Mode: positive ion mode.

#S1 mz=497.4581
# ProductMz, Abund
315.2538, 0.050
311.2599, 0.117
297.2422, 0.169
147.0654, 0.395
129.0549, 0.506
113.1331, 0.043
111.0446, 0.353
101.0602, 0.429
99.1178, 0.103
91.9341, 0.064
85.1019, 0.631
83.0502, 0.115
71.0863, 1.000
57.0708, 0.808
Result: Composition C31H61O4+; not identified further. RT = 0.2 min.
Peaks:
- m/z 315.2538 C18H35O4+ (loss of C13H26)
- m/z 311.2599 C19H35O3+ (loss of C12H26O)
- m/z 297.2422 C18H33O3+
- m/z 147.0654 C6H11O4+
- m/z 129.0549 C6H9O3+
- m/z 113.1331 C8H17+
- m/z 111.0446 C6H7O2+
- m/z 101.0602 C5H9O2+
- m/z 99.1178 C7H15+
- m/z 85.1019 C6H13+
- m/z 83.0502 C5H7O+
- m/z 71.0863 C5H11+
- m/z 57.0708 C4H9+

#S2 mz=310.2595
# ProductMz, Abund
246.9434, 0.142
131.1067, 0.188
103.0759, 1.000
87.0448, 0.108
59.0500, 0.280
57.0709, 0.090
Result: C15H36NO5+; most likely C15H32O5 as [M+NH4]+. No structure assigned. RT = 0.4 min.
Peaks:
- m/z 131.1067 C7H15O2+ (loss of C8H21NO3)
- m/z 103.0759 C5H11O2+
- m/z 87.0448 C4H7O2+
- m/z 59.0500 C3H7O+
- m/z 57.0709 C4H9+
Ranked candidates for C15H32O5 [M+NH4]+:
- CCCCOCCOCCOCOCCOCCCC (in silico) 19%
- something else 81%

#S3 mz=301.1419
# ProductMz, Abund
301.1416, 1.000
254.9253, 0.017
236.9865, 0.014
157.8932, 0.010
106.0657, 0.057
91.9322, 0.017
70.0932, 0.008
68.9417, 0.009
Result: Not annotated. RT = 0.2 min

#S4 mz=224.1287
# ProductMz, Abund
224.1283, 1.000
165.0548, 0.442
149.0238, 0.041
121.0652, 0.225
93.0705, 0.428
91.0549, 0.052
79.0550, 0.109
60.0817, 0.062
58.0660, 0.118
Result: Composition C12H18NO3+; not identified further. RT = 0.3 min.
Peaks:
- m/z 224.1283 C12H18NO3+ precursor
- m/z 165.0548 C9H9O3+ (loss of C3H9N)
- m/z 121.0652 C8H9O+ (loss of C4H9NO2)
- m/z 93.0705 C7H9+ (loss of C5H9NO3)
- m/z 91.0549 C7H7+ (loss of C5H11NO3)
- m/z 79.0550 C6H7+ (loss of C6H11NO3)
- m/z 60.0817 C3H10N+ (loss of C9H8O3)
- m/z 58.0660 C3H8N+ (loss of C9H10O3)
Ranked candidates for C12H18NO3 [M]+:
- tyrosine betaine, C[N+](C)(C)C(Cc1ccc(O)cc1)C(=O)O 10%
- C[N+](C)(C)CC(OC(=O)O)c1ccccc1 (in silico) 5%
- something else 85%

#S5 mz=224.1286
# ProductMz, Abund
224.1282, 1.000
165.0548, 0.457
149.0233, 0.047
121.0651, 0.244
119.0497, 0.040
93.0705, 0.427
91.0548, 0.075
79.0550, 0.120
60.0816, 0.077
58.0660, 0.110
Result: Composition C12H18NO3+; not identified further. RT = 0.5 min.
Peaks:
- m/z 224.1282 C12H18NO3+ precursor
- m/z 165.0548 C9H9O3+ (loss of C3H9N)
- m/z 121.0651 C8H9O+ (loss of C4H9NO2)
- m/z 119.0497 C8H7O+ (loss of C4H11NO2)
- m/z 93.0705 C7H9+ (loss of C5H9NO3)
- m/z 91.0548 C7H7+ (loss of C5H11NO3)
- m/z 79.0550 C6H7+ (loss of C6H11NO3)
- m/z 60.0816 C3H10N+ (loss of C9H8O3)
- m/z 58.0660 C3H8N+ (loss of C9H10O3)
Ranked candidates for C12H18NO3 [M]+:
- tyrosine betaine, C[N+](C)(C)C(Cc1ccc(O)cc1)C(=O)O 10%
- C[N+](C)(C)CC(OC(=O)O)c1ccccc1 (in silico) 5%
- something else 85%

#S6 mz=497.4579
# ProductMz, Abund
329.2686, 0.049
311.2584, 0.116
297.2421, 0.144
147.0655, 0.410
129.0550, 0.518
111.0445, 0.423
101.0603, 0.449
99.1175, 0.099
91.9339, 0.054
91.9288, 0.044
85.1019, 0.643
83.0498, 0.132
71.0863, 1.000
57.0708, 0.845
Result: Composition C31H61O4+; not identified further. RT = 0.7 min.
Peaks:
- m/z 329.2686 C19H37O4+ (loss of C12H24)
- m/z 311.2584 C19H35O3+ (loss of C12H26O)
- m/z 297.2421 C18H33O3+
- m/z 147.0655 C6H11O4+
- m/z 129.0550 C6H9O3+
- m/z 111.0445 C6H7O2+
- m/z 101.0603 C5H9O2+
- m/z 99.1175 C7H15+
- m/z 85.1019 C6H13+
- m/z 83.0498 C5H7O+
- m/z 71.0863 C5H11+
- m/z 57.0708 C4H9+

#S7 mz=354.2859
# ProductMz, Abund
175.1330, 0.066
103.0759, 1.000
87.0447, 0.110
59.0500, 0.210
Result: C17H40NO6+; most likely C17H36O6 as [M+NH4]+. No structure assigned. Class: Organooxygen compounds. RT = 0.1 min.
Peaks:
- m/z 175.1330 C9H19O3+ (loss of C8H21NO3)
- m/z 103.0759 C5H11O2+
- m/z 87.0447 C4H7O2+
- m/z 59.0500 C3H7O+
Ranked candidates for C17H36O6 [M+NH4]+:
- CCCCOCCOCCOCOCCOCCOCCCC 42%
- something else 58%

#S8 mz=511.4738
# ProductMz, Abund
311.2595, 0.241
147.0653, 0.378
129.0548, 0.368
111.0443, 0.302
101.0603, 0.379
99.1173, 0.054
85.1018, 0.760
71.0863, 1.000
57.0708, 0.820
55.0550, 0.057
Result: Composition C32H63O4+; not identified further. Class: Fatty Acyls. RT = 0.6 min.
Peaks:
- m/z 311.2595 C19H35O3+
- m/z 147.0653 C6H11O4+
- m/z 129.0548 C6H9O3+
- m/z 111.0443 C6H7O2+
- m/z 101.0603 C5H9O2+
- m/z 99.1173 C7H15+
- m/z 85.1018 C6H13+
- m/z 71.0863 C5H11+
- m/z 57.0708 C4H9+
- m/z 55.0550 C4H7+

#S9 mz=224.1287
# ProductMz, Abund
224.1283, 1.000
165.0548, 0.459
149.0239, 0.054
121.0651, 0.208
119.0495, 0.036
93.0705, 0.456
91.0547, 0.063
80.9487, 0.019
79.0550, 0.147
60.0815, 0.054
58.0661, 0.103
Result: Composition C12H18NO3+; not identified further. RT = 0.2 min.
Peaks:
- m/z 224.1283 C12H18NO3+ precursor
- m/z 165.0548 C9H9O3+ (loss of C3H9N)
- m/z 121.0651 C8H9O+ (loss of C4H9NO2)
- m/z 119.0495 C8H7O+ (loss of C4H11NO2)
- m/z 93.0705 C7H9+ (loss of C5H9NO3)
- m/z 91.0547 C7H7+ (loss of C5H11NO3)
- m/z 79.0550 C6H7+ (loss of C6H11NO3)
- m/z 60.0815 C3H10N+ (loss of C9H8O3)
- m/z 58.0661 C3H8N+ (loss of C9H10O3)
Ranked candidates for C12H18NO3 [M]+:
- tyrosine betaine, C[N+](C)(C)C(Cc1ccc(O)cc1)C(=O)O 10%
- C[N+](C)(C)CC(OC(=O)O)c1ccccc1 (in silico) 5%
- something else 85%

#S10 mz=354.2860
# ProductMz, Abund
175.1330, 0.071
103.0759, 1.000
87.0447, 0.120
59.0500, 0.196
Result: C17H40NO6+; most likely C17H36O6 as [M+NH4]+. No structure assigned. RT = 0.3 min.
Peaks:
- m/z 175.1330 C9H19O3+ (loss of C8H21NO3)
- m/z 103.0759 C5H11O2+
- m/z 87.0447 C4H7O2+
- m/z 59.0500 C3H7O+
Ranked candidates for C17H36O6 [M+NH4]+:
- CCCCOCCOCCOCOCCOCCOCCCC 42%
- something else 58%

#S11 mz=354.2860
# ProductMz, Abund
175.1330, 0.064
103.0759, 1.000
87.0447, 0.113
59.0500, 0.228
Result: C17H40NO6+; most likely C17H36O6 as [M+NH4]+. No structure assigned. RT = 0.8 min.
Peaks:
- m/z 175.1330 C9H19O3+ (loss of C8H21NO3)
- m/z 103.0759 C5H11O2+
- m/z 87.0447 C4H7O2+
- m/z 59.0500 C3H7O+
Ranked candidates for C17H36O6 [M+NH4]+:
- CCCCOCCOCCOCOCCOCCOCCCC 42%
- something else 58%

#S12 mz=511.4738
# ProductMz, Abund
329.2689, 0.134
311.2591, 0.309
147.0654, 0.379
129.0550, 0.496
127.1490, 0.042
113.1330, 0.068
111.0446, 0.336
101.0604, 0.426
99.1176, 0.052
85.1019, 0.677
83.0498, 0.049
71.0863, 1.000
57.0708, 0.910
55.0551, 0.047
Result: Composition C32H63O4+; not identified further. RT = 0.2 min.
Peaks:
- m/z 329.2689 C19H37O4+ (loss of C13H26)
- m/z 311.2591 C19H35O3+
- m/z 147.0654 C6H11O4+
- m/z 129.0550 C6H9O3+
- m/z 127.1490 C9H19+
- m/z 113.1330 C8H17+
- m/z 111.0446 C6H7O2+
- m/z 101.0604 C5H9O2+
- m/z 99.1176 C7H15+
- m/z 85.1019 C6H13+
- m/z 83.0498 C5H7O+
- m/z 71.0863 C5H11+
- m/z 57.0708 C4H9+
- m/z 55.0551 C4H7+

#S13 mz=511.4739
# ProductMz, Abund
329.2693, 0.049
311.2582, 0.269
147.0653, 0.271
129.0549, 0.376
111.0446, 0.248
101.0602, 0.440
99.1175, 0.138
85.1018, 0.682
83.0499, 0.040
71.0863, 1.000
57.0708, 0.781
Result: Composition C32H63O4+; not identified further. Class: Fatty Acyls. RT = 0.5 min.
Peaks:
- m/z 329.2693 C19H37O4+ (loss of C13H26)
- m/z 311.2582 C19H35O3+
- m/z 147.0653 C6H11O4+
- m/z 129.0549 C6H9O3+
- m/z 111.0446 C6H7O2+
- m/z 101.0602 C5H9O2+
- m/z 99.1175 C7H15+
- m/z 85.1018 C6H13+
- m/z 83.0499 C5H7O+
- m/z 71.0863 C5H11+
- m/z 57.0708 C4H9+

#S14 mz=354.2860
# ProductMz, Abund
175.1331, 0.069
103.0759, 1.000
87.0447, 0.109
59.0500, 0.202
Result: C17H40NO6+; most likely C17H36O6 as [M+NH4]+. No structure assigned. Class: Organooxygen compounds. RT = 0.7 min.
Peaks:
- m/z 175.1331 C9H19O3+ (loss of C8H21NO3)
- m/z 103.0759 C5H11O2+
- m/z 87.0447 C4H7O2+
- m/z 59.0500 C3H7O+
Ranked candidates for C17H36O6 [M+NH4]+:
- CCCCOCCOCCOCOCCOCCOCCCC 42%
- something else 58%

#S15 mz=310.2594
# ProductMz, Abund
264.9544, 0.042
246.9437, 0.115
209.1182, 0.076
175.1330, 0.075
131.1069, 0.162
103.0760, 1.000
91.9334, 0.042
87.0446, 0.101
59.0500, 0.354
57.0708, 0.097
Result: C15H36NO5+; most likely C15H32O5 as [M+NH4]+. No structure assigned. RT = 0.7 min.
Peaks:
- m/z 131.1069 C7H15O2+ (loss of C8H21NO3)
- m/z 103.0760 C5H11O2+
- m/z 87.0446 C4H7O2+
- m/z 59.0500 C3H7O+
- m/z 57.0708 C4H9+
Ranked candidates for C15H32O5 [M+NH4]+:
- CCCCOCCOCCOCOCCOCCCC (in silico) 19%
- something else 81%

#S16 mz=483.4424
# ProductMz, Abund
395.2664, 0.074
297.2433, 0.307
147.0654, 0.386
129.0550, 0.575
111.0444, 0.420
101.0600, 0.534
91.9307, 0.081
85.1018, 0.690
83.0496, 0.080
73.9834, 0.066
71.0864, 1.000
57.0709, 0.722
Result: C30H59O4+; most likely C30H58O4 as [M+H]+. No structure assigned. Class: Fatty Acyls. RT = 0.0 min.
Peaks:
- m/z 297.2433 C18H33O3+ (loss of C12H26O)
- m/z 147.0654 C6H11O4+
- m/z 129.0550 C6H9O3+
- m/z 111.0444 C6H7O2+
- m/z 101.0600 C5H9O2+
- m/z 85.1018 C6H13+
- m/z 83.0496 C5H7O+
- m/z 71.0864 C5H11+
- m/z 57.0709 C4H9+
Ranked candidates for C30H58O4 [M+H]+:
- bis(10-methylundecyl) hexanedioate, CC(C)CCCCCCCCCOC(=O)CCCCC(=O)OCCCCCCCCCC(C)C 24%
- didodecyl hexanedioate, CCCCCCCCCCCCOC(=O)CCCCC(=O)OCCCCCCCCCCCC 9%
- bis(2-ethyldecyl) hexanedioate, CCCCCCCCC(CC)COC(=O)CCCCC(=O)OCC(CC)CCCCCCCC 5%
- bis(2-butyloctyl) hexanedioate, CCCCCCC(CCCC)COC(=O)CCCCC(=O)OCC(CCCC)CCCCCC 4%
- something else 58%

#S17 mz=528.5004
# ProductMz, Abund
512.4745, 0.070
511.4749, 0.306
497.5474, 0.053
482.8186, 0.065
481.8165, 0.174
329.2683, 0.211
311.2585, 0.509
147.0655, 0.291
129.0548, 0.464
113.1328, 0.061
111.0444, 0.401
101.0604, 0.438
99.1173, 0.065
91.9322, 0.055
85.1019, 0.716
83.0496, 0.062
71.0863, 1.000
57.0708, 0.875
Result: C32H66NO4+; most likely C32H62O4 as [M+NH4]+. No structure assigned. RT = 0.7 min.
Peaks:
- m/z 511.4749 C32H63O4+ (loss of NH3)
- m/z 329.2683 C19H37O4+ (loss of C13H29N)
- m/z 147.0655 C6H11O4+
- m/z 129.0548 C6H9O3+
- m/z 113.1328 C8H17+
- m/z 111.0444 C6H7O2+
- m/z 101.0604 C5H9O2+
- m/z 99.1173 C7H15+
- m/z 85.1019 C6H13+
- m/z 83.0496 C5H7O+
- m/z 71.0863 C5H11+
- m/z 57.0708 C4H9+
Ranked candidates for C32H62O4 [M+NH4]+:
- bis(11-methyldodecyl) hexanedioate, CC(C)CCCCCCCCCCOC(=O)CCCCC(=O)OCCCCCCCCCCC(C)C 23%
- ditridecyl hexanedioate, CCCCCCCCCCCCCOC(=O)CCCCC(=O)OCCCCCCCCCCCCC 6%
- bis(3-butylnonyl) hexanedioate, CCCCCCC(CCCC)CCOC(=O)CCCCC(=O)OCCC(CCCC)CCCCCC 5%
- something else 66%

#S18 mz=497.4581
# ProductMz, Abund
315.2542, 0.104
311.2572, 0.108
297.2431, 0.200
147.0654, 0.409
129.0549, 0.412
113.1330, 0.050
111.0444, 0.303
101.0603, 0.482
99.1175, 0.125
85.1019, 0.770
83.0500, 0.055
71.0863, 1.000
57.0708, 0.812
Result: Composition C31H61O4+; not identified further. Class: Fatty Acyls. RT = 0.3 min.
Peaks:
- m/z 315.2542 C18H35O4+ (loss of C13H26)
- m/z 311.2572 C19H35O3+ (loss of C12H26O)
- m/z 297.2431 C18H33O3+
- m/z 147.0654 C6H11O4+
- m/z 129.0549 C6H9O3+
- m/z 113.1330 C8H17+
- m/z 111.0444 C6H7O2+
- m/z 101.0603 C5H9O2+
- m/z 99.1175 C7H15+
- m/z 85.1019 C6H13+
- m/z 83.0500 C5H7O+
- m/z 71.0863 C5H11+
- m/z 57.0708 C4H9+

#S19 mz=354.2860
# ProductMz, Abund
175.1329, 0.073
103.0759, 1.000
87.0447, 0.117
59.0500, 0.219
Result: C17H40NO6+; most likely C17H36O6 as [M+NH4]+. No structure assigned. Class: Organooxygen compounds. RT = 0.4 min.
Peaks:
- m/z 175.1329 C9H19O3+ (loss of C8H21NO3)
- m/z 103.0759 C5H11O2+
- m/z 87.0447 C4H7O2+
- m/z 59.0500 C3H7O+
Ranked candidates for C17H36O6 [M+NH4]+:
- CCCCOCCOCCOCOCCOCCOCCCC 42%
- something else 58%

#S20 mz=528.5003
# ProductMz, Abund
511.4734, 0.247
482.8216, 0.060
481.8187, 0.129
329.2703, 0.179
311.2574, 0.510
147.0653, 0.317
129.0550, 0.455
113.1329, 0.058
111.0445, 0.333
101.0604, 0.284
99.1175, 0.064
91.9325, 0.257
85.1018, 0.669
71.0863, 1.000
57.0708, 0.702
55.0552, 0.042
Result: C32H66NO4+; most likely C32H62O4 as [M+NH4]+. No structure assigned. Class: Fatty Acyls. RT = 0.2 min.
Peaks:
- m/z 511.4734 C32H63O4+ (loss of NH3)
- m/z 329.2703 C19H37O4+ (loss of C13H29N)
- m/z 147.0653 C6H11O4+
- m/z 129.0550 C6H9O3+
- m/z 113.1329 C8H17+
- m/z 111.0445 C6H7O2+
- m/z 101.0604 C5H9O2+
- m/z 99.1175 C7H15+
- m/z 85.1018 C6H13+
- m/z 71.0863 C5H11+
- m/z 57.0708 C4H9+
- m/z 55.0552 C4H7+
Ranked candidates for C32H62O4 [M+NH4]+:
- bis(11-methyldodecyl) hexanedioate, CC(C)CCCCCCCCCCOC(=O)CCCCC(=O)OCCCCCCCCCCC(C)C 23%
- ditridecyl hexanedioate, CCCCCCCCCCCCCOC(=O)CCCCC(=O)OCCCCCCCCCCCCC 6%
- bis(3-butylnonyl) hexanedioate, CCCCCCC(CCCC)CCOC(=O)CCCCC(=O)OCCC(CCCC)CCCCCC 5%
- something else 66%

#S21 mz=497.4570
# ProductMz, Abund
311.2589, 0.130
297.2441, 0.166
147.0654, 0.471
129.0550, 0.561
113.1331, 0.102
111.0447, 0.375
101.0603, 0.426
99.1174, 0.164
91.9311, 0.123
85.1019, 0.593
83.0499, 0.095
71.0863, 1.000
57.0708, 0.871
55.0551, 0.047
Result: Composition C31H61O4+; not identified further. RT = 0.0 min.
Peaks:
- m/z 311.2589 C19H35O3+ (loss of C12H26O)
- m/z 297.2441 C18H33O3+
- m/z 147.0654 C6H11O4+
- m/z 129.0550 C6H9O3+
- m/z 113.1331 C8H17+
- m/z 111.0447 C6H7O2+
- m/z 101.0603 C5H9O2+
- m/z 99.1174 C7H15+
- m/z 85.1019 C6H13+
- m/z 83.0499 C5H7O+
- m/z 71.0863 C5H11+
- m/z 57.0708 C4H9+
- m/z 55.0551 C4H7+

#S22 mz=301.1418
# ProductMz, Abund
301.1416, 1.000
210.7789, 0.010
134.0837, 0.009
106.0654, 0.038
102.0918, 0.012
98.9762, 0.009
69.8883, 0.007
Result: Not annotated. RT = 0.4 min

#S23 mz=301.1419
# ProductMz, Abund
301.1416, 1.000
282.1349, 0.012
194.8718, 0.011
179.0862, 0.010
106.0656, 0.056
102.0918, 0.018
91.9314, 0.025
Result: Unassigned. RT = 0.7 min

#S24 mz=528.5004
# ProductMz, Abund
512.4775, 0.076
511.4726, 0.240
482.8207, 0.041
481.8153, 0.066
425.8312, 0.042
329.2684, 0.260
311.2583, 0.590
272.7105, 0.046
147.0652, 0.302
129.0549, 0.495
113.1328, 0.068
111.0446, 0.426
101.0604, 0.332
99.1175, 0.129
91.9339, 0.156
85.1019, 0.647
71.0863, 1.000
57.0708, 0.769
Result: C32H66NO4+; most likely C32H62O4 as [M+NH4]+. No structure assigned. RT = 0.1 min.
Peaks:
- m/z 511.4726 C32H63O4+ (loss of NH3)
- m/z 329.2684 C19H37O4+ (loss of C13H29N)
- m/z 147.0652 C6H11O4+
- m/z 129.0549 C6H9O3+
- m/z 113.1328 C8H17+
- m/z 111.0446 C6H7O2+
- m/z 101.0604 C5H9O2+
- m/z 99.1175 C7H15+
- m/z 85.1019 C6H13+
- m/z 71.0863 C5H11+
- m/z 57.0708 C4H9+
Ranked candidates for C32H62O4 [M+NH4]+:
- bis(11-methyldodecyl) hexanedioate, CC(C)CCCCCCCCCCOC(=O)CCCCC(=O)OCCCCCCCCCCC(C)C 23%
- ditridecyl hexanedioate, CCCCCCCCCCCCCOC(=O)CCCCC(=O)OCCCCCCCCCCCCC 6%
- bis(3-butylnonyl) hexanedioate, CCCCCCC(CCCC)CCOC(=O)CCCCC(=O)OCCC(CCCC)CCCCCC 5%
- something else 66%

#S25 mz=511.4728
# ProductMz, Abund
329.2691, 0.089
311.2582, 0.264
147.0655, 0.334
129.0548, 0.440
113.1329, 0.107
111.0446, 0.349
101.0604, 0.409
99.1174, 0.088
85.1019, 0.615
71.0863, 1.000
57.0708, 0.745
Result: Composition C32H63O4+; not identified further. RT = 0.0 min.
Peaks:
- m/z 329.2691 C19H37O4+ (loss of C13H26)
- m/z 311.2582 C19H35O3+
- m/z 147.0655 C6H11O4+
- m/z 129.0548 C6H9O3+
- m/z 113.1329 C8H17+
- m/z 111.0446 C6H7O2+
- m/z 101.0604 C5H9O2+
- m/z 99.1174 C7H15+
- m/z 85.1019 C6H13+
- m/z 71.0863 C5H11+
- m/z 57.0708 C4H9+

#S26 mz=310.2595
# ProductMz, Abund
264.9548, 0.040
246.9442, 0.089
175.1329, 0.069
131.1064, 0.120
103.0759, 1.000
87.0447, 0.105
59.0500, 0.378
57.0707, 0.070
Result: C15H36NO5+; most likely C15H32O5 as [M+NH4]+. No structure assigned. RT = 0.8 min.
Peaks:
- m/z 131.1064 C7H15O2+ (loss of C8H21NO3)
- m/z 103.0759 C5H11O2+
- m/z 87.0447 C4H7O2+
- m/z 59.0500 C3H7O+
- m/z 57.0707 C4H9+
Ranked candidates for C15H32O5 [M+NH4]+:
- CCCCOCCOCCOCOCCOCCCC (in silico) 19%
- something else 81%

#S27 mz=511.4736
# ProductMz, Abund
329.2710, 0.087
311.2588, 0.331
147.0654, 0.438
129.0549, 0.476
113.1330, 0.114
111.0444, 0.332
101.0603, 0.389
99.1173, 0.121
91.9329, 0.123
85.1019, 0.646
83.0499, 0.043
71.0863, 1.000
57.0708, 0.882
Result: Composition C32H63O4+; not identified further. Class: Fatty Acyls. RT = 0.7 min.
Peaks:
- m/z 329.2710 C19H37O4+ (loss of C13H26)
- m/z 311.2588 C19H35O3+
- m/z 147.0654 C6H11O4+
- m/z 129.0549 C6H9O3+
- m/z 113.1330 C8H17+
- m/z 111.0444 C6H7O2+
- m/z 101.0603 C5H9O2+
- m/z 99.1173 C7H15+
- m/z 85.1019 C6H13+
- m/z 83.0499 C5H7O+
- m/z 71.0863 C5H11+
- m/z 57.0708 C4H9+

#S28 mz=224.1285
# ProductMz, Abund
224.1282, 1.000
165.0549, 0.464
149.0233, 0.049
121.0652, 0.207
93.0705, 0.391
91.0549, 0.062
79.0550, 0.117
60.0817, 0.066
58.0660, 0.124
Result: Composition C12H18NO3+; not identified further. RT = 0.8 min.
Peaks:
- m/z 224.1282 C12H18NO3+ precursor
- m/z 165.0549 C9H9O3+ (loss of C3H9N)
- m/z 121.0652 C8H9O+ (loss of C4H9NO2)
- m/z 93.0705 C7H9+ (loss of C5H9NO3)
- m/z 91.0549 C7H7+ (loss of C5H11NO3)
- m/z 79.0550 C6H7+ (loss of C6H11NO3)
- m/z 60.0817 C3H10N+ (loss of C9H8O3)
- m/z 58.0660 C3H8N+ (loss of C9H10O3)
Ranked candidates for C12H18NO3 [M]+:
- tyrosine betaine, C[N+](C)(C)C(Cc1ccc(O)cc1)C(=O)O 10%
- C[N+](C)(C)CC(OC(=O)O)c1ccccc1 (in silico) 5%
- something else 85%

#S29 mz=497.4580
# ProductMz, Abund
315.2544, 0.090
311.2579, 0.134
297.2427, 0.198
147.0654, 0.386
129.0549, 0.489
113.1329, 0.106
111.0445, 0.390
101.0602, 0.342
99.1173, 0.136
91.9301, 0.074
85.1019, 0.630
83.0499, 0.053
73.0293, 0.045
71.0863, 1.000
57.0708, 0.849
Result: Composition C31H61O4+; not identified further. RT = 0.6 min.
Peaks:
- m/z 315.2544 C18H35O4+ (loss of C13H26)
- m/z 311.2579 C19H35O3+ (loss of C12H26O)
- m/z 297.2427 C18H33O3+
- m/z 147.0654 C6H11O4+
- m/z 129.0549 C6H9O3+
- m/z 113.1329 C8H17+
- m/z 111.0445 C6H7O2+
- m/z 101.0602 C5H9O2+
- m/z 99.1173 C7H15+
- m/z 85.1019 C6H13+
- m/z 83.0499 C5H7O+
- m/z 73.0293 C3H5O2+
- m/z 71.0863 C5H11+
- m/z 57.0708 C4H9+

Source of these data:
Source: Homo sapiens
Instrument: Q-Exactive
Preparation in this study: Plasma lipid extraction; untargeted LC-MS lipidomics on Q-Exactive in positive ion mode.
Clinical group: early-stage lung cancer
Material: plasma
Method: positive mode LC-MS, Q-Exactive
Data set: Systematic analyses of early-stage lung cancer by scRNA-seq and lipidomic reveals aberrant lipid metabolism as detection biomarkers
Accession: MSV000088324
